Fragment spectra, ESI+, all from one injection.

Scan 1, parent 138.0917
{67.0547, 4} C5H7+ / {81.0339, 2} C5H5O+ / {81.0700, 3} C6H9+ / {93.0700, 4} C7H9+ / {95.0855, 6} C7H11+ / {96.0444, 15} C5H6NO+ / {96.0810, 2} C6H10N+ / {97.0651, 2} C6H9O+ / {109.0527, 3} C6H7NO+• / {110.0604, 3} C6H8NO+ / {110.0967, 17} C7H12N+ / {120.0811, 2} C8H10N+ / {123.0685, 8} C7H9NO+• / {138.0918, 100} C8H12NO+ precursor
-> Composition C8H12NO+; not identified further. Eluted at 3.1 min.

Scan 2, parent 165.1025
{96.0444, 3} C5H6NO+ / {105.0702, 4} C8H9+ / {110.0601, 4} C6H8NO+ / {119.0857, 4} / {120.0809, 3} C8H10N+ / {122.0965, 5} C8H12N+ / {123.0551, 3} C6H7N2O+ / {123.0805, 5} C8H11O+ / {124.0758, 9} C7H10NO+ / {138.0916, 10} C8H12NO+ / {147.0811, 3} / {147.0918, 21} C9H11N2+ / {152.0710, 7} / {165.1022, 100} C9H13N2O+ precursor
-> Composition C9H13N2O+; not identified further. Eluted at 3.1 min.

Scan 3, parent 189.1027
{83.0857, 3} / {85.0397, 4} C3H5N2O+ / {91.0544, 7} C7H7+ / {105.0701, 45} C8H9+ / {111.0805, 9} C7H11O+ / {125.0961, 7} / {132.0819, 3} C9H10N+ / {146.0968, 2} C10H12N+ / {147.0922, 3} C9H11N2+ / {153.0910, 4} / {161.1073, 3} C10H13N2+ / {162.0918, 2} C10H12NO+ / {171.1044, 3} / {189.1027, 100} C11H13N2O+ precursor
-> Composition C11H13N2O+; not identified further. Eluted at 3.1 min.

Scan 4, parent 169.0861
{69.0339, 5} C4H5O+ / {70.0656, 7} / {79.0545, 5} C6H7+ / {81.0701, 36} C6H9+ / {95.0859, 4} C7H11+ / {99.0807, 6} C6H11O+ / {109.0651, 100} C7H9O+ / {111.0443, 25} C6H7O2+ / {123.0807, 44} C8H11O+ / {127.0759, 16} C7H11O2+ / {128.0201, 4} / {146.0303, 6} / {151.0763, 6} C9H11O2+ / {169.0868, 20} C9H13O3+ precursor
-> Composition C9H13O3+; not identified further. Eluted at 3.1 min.

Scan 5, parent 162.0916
{91.0546, 2} C7H7+ / {105.0338, 11} C7H5O+ / {116.0707, 3} / {117.0701, 4} C9H9+ / {131.0500, 3} C9H7O+ / {134.0968, 4} C9H12N+ / {143.9608, 2} / {145.0654, 3} C10H9O+ / {162.0916, 100} C10H12NO+ precursor
-> Composition C10H12NO+; not identified further. Eluted at 3.1 min.

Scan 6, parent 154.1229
{55.0548, 1} C4H7+ / {58.0656, 1} C3H8N+ / {69.0342, 2} C4H5O+ / {69.0703, 2} C5H9+ / {72.0811, 1} C4H10N+ / {81.0703, 2} C6H9+ / {83.0493, 2} C5H7O+ / {95.0858, 3} C7H11+ / {98.0602, 15} C5H8NO+ / {109.1015, 3} C8H13+ / {111.0804, 2} C7H11O+ / {112.0761, 10} C6H10NO+ / {137.0969, 1} C9H13O+ / {154.1230, 100} C9H16NO+ precursor
-> Composition C9H16NO+; not identified further. Eluted at 3.1 min.

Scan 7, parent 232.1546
{55.0548, 8} C4H7+ / {59.0496, 7} C3H7O+ / {69.0703, 9} C5H9+ / {70.0656, 5} / {79.0547, 8} C6H7+ / {95.0855, 18} C7H11+ / {97.0650, 100} C6H9O+ / {99.0443, 35} C5H7O2+ / {101.0600, 13} C5H9O2+ / {109.1014, 9} C8H13+ / {115.0756, 6} C6H11O2+ / {120.0811, 6} / {123.0807, 16} C8H11O+ / {137.0968, 8} C9H13O+
-> Ion C11H22NO4+, likely [M+NH4]+ of C11H18O4; structure open. Eluted at 3.2 min.

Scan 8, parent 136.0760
{55.0185, 27} C3H3O+ / {80.0499, 6} C5H6N+ / {81.0700, 8} C6H9+ / {82.0654, 11} C5H8N+ / {91.0544, 14} C7H7+ / {93.0576, 7} C6H7N+• / {94.0654, 45} C6H8N+ / {95.0495, 6} C6H7O+ / {95.0856, 7} / {105.0700, 6} / {107.0733, 11} C7H9N+• / {107.0855, 5} / {108.0811, 59} C7H10N+ / {136.0763, 100} C8H10NO+ precursor
-> Composition C8H10NO+; not identified further. Eluted at 3.2 min.

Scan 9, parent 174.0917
{91.0544, 54} C7H7+ / {92.0579, 2} / {96.0449, 5} C5H6NO+ / {146.0969, 4} C10H12N+ / {174.0917, 100} C11H12NO+ precursor
-> Composition C11H12NO+; not identified further. Eluted at 3.2 min.

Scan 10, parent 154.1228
{57.0704, 17} C4H9+ / {72.0812, 100} C4H10N+
-> Composition C9H16NO+; not identified further. Eluted at 3.2 min.

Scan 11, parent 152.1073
{58.0657, 3} C3H8N+ / {67.0547, 3} C5H7+ / {69.0703, 4} C5H9+ / {84.0444, 3} C4H6NO+ / {93.0698, 3} C7H9+ / {96.0446, 12} C5H6NO+ / {107.0855, 4} C8H11+ / {109.1015, 3} C8H13+ / {110.0602, 7} C6H8NO+ / {110.0970, 14} C7H12N+ / {124.0762, 5} C7H10NO+ / {128.0198, 5} / {134.0972, 4} C9H12N+ / {152.1073, 100} C9H14NO+ precursor
-> Composition C9H14NO+; not identified further. Eluted at 3.2 min.

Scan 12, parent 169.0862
{79.0546, 4} C6H7+ / {81.0702, 27} C6H9+ / {85.0650, 5} C5H9O+ / {109.0651, 100} C7H9O+ / {109.1014, 6} / {110.0681, 4} / {111.0443, 23} C6H7O2+ / {111.0815, 6} C7H11O+ / {123.0808, 40} C8H11O+ / {126.1282, 6} / {127.0760, 16} C7H11O2+ / {128.0194, 4} / {151.0751, 6} C9H11O2+ / {169.0864, 24} C9H13O3+ precursor
-> Composition C9H13O3+; not identified further. Eluted at 3.2 min.

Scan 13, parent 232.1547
{55.0548, 6} C4H7+ / {57.0340, 6} C3H5O+ / {69.0703, 6} C5H9+ / {79.0546, 8} C6H7+ / {95.0856, 20} C7H11+ / {97.0650, 100} C6H9O+ / {99.0443, 33} C5H7O2+ / {101.0598, 11} C5H9O2+ / {109.1018, 5} C8H13+ / {115.0758, 7} C6H11O2+ / {120.0811, 15} / {123.0811, 14} C8H11O+ / {137.0966, 8} C9H13O+ / {205.1335, 15}
-> Ion C11H22NO4+, likely [M+NH4]+ of C11H18O4; structure open. Eluted at 3.3 min.

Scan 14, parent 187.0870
{91.0544, 6} C7H7+ / {92.0578, 1} / {118.0654, 14} C8H8N+ / {119.0690, 2} / {144.0810, 1} C10H10N+ / {159.0919, 1} C10H11N2+ / {187.0872, 100} C11H11N2O+ precursor
-> Ion C11H11N2O+, likely [M+H]+ of C11H10N2O; structure open. Eluted at 3.3 min.
Candidates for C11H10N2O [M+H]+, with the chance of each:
28% 4-benzylidene-2-methyl-1H-imidazol-5-one, CC1=NC(=Cc2ccccc2)C(=O)N1
72% none of these

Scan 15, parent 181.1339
{55.0548, 2} C4H7+ / {70.0656, 3} C4H8N+ / {83.0494, 8} C5H7O+ / {111.0919, 3} C6H11N2+ / {121.1017, 3} C9H13+ / {122.0963, 2} C8H12N+ / {123.0808, 20} C8H11O+ / {136.1124, 3} C9H14N+ / {138.0920, 2} C8H12NO+ / {139.0871, 2} C7H11N2O+ / {152.0953, 2} / {154.1227, 11} C9H16NO+ / {163.1113, 2} / {181.1340, 100} C10H17N2O+ precursor
-> Composition C10H17N2O+; not identified further. Eluted at 3.3 min.

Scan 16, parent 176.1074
{55.0183, 3} C3H3O+ / {105.0701, 59} C8H9+ / {122.0968, 24} C8H12N+ / {176.1072, 100} C11H14NO+ precursor
-> Composition C11H14NO+; not identified further. Eluted at 3.3 min.

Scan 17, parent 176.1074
{91.0543, 8} C7H7+ / {98.0602, 23} C5H8NO+ / {105.0702, 100} C8H9+ / {106.0242, 5} / {106.0733, 9} / {108.0446, 14} C6H6NO+ / {119.0859, 6} C9H11+ / {122.0968, 38} C8H12N+ / {134.0968, 5} C9H12N+ / {136.0765, 8} C8H10NO+ / {136.1124, 5} / {137.0968, 5} C9H13O+ / {151.1223, 4}
-> Composition C11H14NO+; not identified further. Eluted at 3.3 min.

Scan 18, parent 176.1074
{91.0543, 5} C7H7+ / {105.0702, 78} C8H9+ / {106.0731, 9} / {120.0808, 4} C8H10N+ / {122.0967, 38} C8H12N+ / {123.1004, 4} / {159.0812, 3} C11H11O+ / {160.0755, 3} C10H10NO+ / {176.1074, 100} C11H14NO+ precursor
-> Composition C11H14NO+; not identified further. Eluted at 3.3 min.

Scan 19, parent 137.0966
{67.0547, 10} C5H7+ / {69.0340, 16} C4H5O+ / {81.0703, 16} C6H9+ / {91.0542, 10} C7H7+ / {94.0654, 14} / {95.0613, 5} / {95.0857, 52} C7H11+ / {108.0812, 6} / {109.0646, 7} C7H9O+ / {109.1017, 22} C8H13+ / {110.0967, 11} / {126.9469, 6} / {137.0965, 100} C9H13O+ precursor
-> Composition C9H13O+; not identified further. Eluted at 3.3 min.
Candidates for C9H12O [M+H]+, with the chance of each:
5% 4-Ethyl-2-methylphenol, CCc1ccc(O)c(C)c1
4% 2-Ethyl-6-methylphenol, CCc1cccc(C)c1O
4% Cc1ccc(C(C)O)cc1
3% 2-Ethyl-4-methylphenol, CCc1cc(C)ccc1O
84% none of these

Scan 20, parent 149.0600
{93.0700, 4} C7H9+ / {94.0653, 5} / {105.0337, 60} C7H5O+ / {105.0705, 2} C8H9+ / {105.9632, 5} / {106.0654, 3} / {107.0858, 4} / {120.0812, 4} / {122.0970, 6} / {149.0602, 100} C9H9O2+ precursor
-> Ion C9H9O2+, likely [M+H]+ of C9H8O2; structure open. Eluted at 3.3 min.
Candidates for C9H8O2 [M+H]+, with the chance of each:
44% Cinnamic acid, O=C(O)C=Cc1ccccc1
11% Vinyl benzoate, C=COC(=O)c1ccccc1
45% none of these

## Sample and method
Organism or sample type: Homo sapiens
MS platform: Q Exactive
Method: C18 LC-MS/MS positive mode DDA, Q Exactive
Material: tooth crown (enamel and dentin)
Treatment: hydrogen peroxide bleaching
Data set: phase 3 300 human teeth samples
Keywords: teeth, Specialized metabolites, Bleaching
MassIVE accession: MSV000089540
